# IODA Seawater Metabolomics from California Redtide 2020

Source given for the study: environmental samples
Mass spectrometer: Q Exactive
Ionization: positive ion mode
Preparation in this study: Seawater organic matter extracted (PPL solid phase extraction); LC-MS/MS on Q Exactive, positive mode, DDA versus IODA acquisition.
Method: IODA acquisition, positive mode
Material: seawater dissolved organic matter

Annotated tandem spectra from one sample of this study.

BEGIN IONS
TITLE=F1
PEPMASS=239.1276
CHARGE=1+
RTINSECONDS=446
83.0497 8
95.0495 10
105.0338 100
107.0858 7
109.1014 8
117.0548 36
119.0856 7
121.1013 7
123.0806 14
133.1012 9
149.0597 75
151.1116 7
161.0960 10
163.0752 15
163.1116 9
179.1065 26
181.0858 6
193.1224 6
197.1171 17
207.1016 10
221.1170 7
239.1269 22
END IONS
Main product ions: 149.0597 C9H9O2+, 105.0338 C7H5O+. C13H19O4+; most likely C13H18O4 as [M+H]+. No structure assigned. Confidence 0.90.
Structure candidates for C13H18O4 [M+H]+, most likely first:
  2-(2-ethoxyethoxy)ethyl benzoate, CCOCCOCCOC(=O)c1ccccc1 0.10
  something else 0.90

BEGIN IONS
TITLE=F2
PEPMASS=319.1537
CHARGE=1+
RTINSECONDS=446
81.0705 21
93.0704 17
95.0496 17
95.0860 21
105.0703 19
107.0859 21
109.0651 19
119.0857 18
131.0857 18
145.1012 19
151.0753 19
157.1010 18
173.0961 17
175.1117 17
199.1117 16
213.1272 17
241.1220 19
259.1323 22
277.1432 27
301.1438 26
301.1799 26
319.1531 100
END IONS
Main product ions: 301.1438 C18H21O4+, 277.1432 C16H21O4+. Composition C18H23O5+; not identified further. Confidence 1.00.

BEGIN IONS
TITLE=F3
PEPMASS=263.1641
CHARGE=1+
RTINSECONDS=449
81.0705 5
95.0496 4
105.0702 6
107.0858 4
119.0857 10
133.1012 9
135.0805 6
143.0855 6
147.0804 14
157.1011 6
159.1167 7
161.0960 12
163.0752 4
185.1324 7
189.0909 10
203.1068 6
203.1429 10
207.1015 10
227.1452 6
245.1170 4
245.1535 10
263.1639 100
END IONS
Composition C16H23O3+; not identified further. Confidence 1.00.

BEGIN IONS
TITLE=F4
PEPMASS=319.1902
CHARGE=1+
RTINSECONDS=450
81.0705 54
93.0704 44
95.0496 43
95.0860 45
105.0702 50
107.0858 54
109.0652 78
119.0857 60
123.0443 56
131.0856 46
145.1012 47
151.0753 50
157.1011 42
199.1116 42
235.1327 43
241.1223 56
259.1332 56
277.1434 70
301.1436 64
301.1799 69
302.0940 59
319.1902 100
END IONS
Composition C19H27O4+; not identified further. Confidence 1.00.

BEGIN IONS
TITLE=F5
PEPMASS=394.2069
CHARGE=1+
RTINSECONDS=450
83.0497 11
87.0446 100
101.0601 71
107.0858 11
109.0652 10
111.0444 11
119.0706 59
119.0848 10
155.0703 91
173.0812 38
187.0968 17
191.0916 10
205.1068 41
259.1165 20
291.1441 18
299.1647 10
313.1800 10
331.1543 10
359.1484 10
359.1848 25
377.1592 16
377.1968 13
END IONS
C17H32NO9+; most likely C17H28O9 as [M+NH4]+. No structure assigned. Confidence 0.97.

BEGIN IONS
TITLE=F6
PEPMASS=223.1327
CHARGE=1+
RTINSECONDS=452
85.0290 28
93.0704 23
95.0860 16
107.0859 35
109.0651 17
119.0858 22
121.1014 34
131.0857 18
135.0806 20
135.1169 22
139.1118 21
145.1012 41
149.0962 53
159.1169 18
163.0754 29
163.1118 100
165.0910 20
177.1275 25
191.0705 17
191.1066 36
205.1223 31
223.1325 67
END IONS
Peaks explained: 205.1223 C13H17O2+, 191.1066 C12H15O2+, 163.1118 C11H15O+, 163.0754 C10H11O2+, 107.0859 C8H11+, 85.0290 C4H5O2+. Composition C13H19O3+; not identified further. Confidence 1.00.

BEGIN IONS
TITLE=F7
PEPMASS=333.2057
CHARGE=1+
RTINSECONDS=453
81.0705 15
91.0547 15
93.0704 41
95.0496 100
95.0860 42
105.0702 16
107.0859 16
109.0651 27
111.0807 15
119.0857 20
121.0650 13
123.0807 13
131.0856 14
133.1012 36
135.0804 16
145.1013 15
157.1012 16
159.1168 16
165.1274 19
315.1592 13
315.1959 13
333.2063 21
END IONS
Composition C20H29O4+; not identified further. Confidence 1.00.

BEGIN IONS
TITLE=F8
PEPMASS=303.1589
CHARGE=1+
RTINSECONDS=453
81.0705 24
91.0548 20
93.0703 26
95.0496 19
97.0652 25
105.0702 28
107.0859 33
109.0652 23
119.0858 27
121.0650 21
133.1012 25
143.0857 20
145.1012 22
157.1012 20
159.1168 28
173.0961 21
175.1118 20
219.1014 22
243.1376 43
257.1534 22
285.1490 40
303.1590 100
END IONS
Fragments: 285.1490 C18H21O3+, 243.1376 C16H19O2+, 107.0859 C8H11+. Composition C18H23O4+; not identified further. Confidence 0.99.

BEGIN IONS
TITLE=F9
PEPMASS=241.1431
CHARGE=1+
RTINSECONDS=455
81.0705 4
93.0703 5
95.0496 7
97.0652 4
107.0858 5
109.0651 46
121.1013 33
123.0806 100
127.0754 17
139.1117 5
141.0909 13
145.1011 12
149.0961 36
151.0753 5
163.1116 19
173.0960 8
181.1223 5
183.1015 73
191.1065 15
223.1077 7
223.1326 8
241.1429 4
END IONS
Fragments: 183.1015 C10H15O3+, 123.0806 C8H11O+. Composition C13H21O4+; not identified further. Confidence 1.00.

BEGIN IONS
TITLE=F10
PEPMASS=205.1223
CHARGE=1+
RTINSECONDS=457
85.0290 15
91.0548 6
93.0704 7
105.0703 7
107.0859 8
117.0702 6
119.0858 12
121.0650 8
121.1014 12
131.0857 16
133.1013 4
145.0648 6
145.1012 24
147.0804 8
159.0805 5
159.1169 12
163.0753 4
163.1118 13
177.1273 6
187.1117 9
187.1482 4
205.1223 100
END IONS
Composition C13H17O2+; not identified further. Confidence 1.00.

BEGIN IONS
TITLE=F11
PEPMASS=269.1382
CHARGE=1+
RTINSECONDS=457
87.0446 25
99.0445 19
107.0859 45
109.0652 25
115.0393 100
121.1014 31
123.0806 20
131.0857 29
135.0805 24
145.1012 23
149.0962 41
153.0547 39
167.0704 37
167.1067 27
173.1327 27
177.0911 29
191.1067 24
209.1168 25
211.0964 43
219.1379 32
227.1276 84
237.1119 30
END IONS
Composition C14H21O5+; not identified further. Confidence 0.99.

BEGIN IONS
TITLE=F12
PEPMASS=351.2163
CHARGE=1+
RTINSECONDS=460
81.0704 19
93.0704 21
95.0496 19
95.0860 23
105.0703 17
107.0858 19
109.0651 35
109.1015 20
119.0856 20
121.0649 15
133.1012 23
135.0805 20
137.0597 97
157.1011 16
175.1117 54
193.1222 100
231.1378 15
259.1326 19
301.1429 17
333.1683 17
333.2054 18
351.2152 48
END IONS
Peaks explained: 193.1222 C12H17O2+, 175.1117 C12H15O+, 137.0597 C8H9O2+, 109.0651 C7H9O+, 95.0860 C7H11+, 93.0704 C7H9+. C20H31O5+; most likely C20H30O5 as [M+H]+. No structure assigned. Confidence 0.73.
